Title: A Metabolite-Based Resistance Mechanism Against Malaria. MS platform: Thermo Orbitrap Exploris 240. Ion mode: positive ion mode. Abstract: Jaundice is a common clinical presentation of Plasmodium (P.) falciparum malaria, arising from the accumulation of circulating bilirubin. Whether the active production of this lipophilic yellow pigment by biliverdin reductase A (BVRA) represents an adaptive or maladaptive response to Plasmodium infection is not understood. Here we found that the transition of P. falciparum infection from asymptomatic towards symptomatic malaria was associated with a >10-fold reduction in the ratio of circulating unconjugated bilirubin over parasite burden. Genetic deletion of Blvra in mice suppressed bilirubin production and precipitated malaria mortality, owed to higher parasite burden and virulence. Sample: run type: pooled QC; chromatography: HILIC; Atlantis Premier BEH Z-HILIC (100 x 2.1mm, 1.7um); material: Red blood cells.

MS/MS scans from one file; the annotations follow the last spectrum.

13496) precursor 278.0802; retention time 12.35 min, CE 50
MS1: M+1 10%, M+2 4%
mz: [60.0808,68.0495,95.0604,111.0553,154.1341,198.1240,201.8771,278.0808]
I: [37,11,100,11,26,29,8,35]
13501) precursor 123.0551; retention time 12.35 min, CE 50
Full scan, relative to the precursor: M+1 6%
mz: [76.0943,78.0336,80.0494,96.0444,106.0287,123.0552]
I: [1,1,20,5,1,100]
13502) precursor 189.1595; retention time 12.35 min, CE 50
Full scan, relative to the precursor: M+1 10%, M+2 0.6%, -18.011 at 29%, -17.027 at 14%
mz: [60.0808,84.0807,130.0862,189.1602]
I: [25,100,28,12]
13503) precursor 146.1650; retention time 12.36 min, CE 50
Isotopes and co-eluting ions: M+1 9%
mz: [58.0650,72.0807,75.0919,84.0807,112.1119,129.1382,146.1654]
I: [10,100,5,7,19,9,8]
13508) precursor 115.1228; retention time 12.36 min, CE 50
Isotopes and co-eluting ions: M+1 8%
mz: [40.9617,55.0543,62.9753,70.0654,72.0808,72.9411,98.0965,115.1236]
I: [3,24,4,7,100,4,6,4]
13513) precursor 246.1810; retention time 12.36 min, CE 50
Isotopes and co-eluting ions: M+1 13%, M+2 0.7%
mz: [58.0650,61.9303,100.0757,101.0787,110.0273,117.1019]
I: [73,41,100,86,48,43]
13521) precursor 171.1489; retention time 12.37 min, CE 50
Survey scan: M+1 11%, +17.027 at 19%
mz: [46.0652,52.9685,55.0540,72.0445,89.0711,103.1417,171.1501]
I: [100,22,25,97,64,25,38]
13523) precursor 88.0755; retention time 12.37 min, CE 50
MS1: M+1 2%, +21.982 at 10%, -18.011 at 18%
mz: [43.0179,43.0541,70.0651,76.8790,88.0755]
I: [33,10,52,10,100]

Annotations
13496 (278.0802): Ion C9H16N3O5S+, likely [M]+ of C9H16N3O5S; structure open.
Ranked candidates: C[N+](C)(C)C(Cc1cnc(S(=O)(=O)O)[nH]1)C(=O)[O-] as [M]+: 15%; C[N+](C)(C)C(Cc1cn(S(=O)(=O)O)cn1)C(=O)O as [M]+ (in silico): 9%; other: 76%
Fragment ions: 278.0808 C9H16N3O5S+ (precursor); 198.1240 C9H16N3O2+; 154.1341 C8H16N3+; 111.0553 C5H7N2O+; 95.0604 C5H7N2+; 68.0495 C4H6N+; 60.0808 C3H10N+
13501 (123.0551): Ion formula C6H7N2O+; adduct and structure open.
Fragment ions: 123.0552 C6H7N2O+ (precursor); 106.0287 C6H4NO+; 96.0444 C5H6NO+; 80.0494 C5H6N+; 78.0336 C5H4N+
13502 (189.1595): Ion formula C9H21N2O2+; adduct and structure open. Class: Carboxylic acids and derivatives.
Fragment ions: 189.1602 C9H21N2O2+ (precursor); 130.0862 C6H12NO2+; 84.0807 C5H10N+; 60.0808 C3H10N+
13503 (146.1650): [M+H]+, C7H19N3, NCCCCNCCCN, spermidine [level 2].
Fragment ions: 146.1654 C7H20N3+ (precursor); 129.1382 C7H17N2+; 75.0919 C3H11N2+; 72.0807 C4H10N+ (*CCCCN); 58.0650 C3H8N+
13508 (115.1228): Ion C6H15N2+, likely [M+H]+ of C6H14N2; structure open.
Ranked candidates for C6H14N2 [M+H]+: 2,4,5-trimethylimidazolidine, CC1NC(C)C(C)N1: 5%; 2-methyl-1,3-diazepane, CC1NCCCCN1: 4%; N'-ethenylbutane-1,4-diamine, C=CNCCCCN: 4%; 2-(aziridin-1-yl)-2-methylpropan-1-amine, CC(C)(CN)N1CC1: 3%; other: 84%
Fragment ions: 115.1236 C6H15N2+ (precursor); 98.0965 C6H12N+; 72.0808 C4H10N+; 70.0654 C4H8N+; 55.0543 C4H7+
13513 (246.1810): Ion formula C11H24N3O3+; adduct and structure open.
Fragment ions: 117.1019 C5H13N2O+; 100.0757 C5H10NO+; 58.0650 C3H8N+
13521 (171.1489): 3-Cyclohexyl-1,1-dimethylurea, CN(C)C(=O)NC1CCCCC1; C9H18N2O, [M+H]+. No standard was run. Class: Organic carbonic acids and derivatives.
Ranked candidates for C9H18N2O [M+H]+: 3-Cyclohexyl-1,1-dimethylurea, CN(C)C(=O)NC1CCCCC1: 90%; other: 10%
Fragment ions: 171.1501 C9H19N2O+ (precursor); 89.0711 C3H9N2O+; 72.0445 C3H6NO+; 55.0540 C4H7+; 46.0652 C2H8N+
13523 (88.0755): Ion C4H10NO+, likely [M+H]+ of C4H9NO; structure open.
Fragment ions: 88.0755 C4H10NO+ (precursor); 70.0651 C4H8N+; 43.0541 C3H7+; 43.0179 C2H3O+
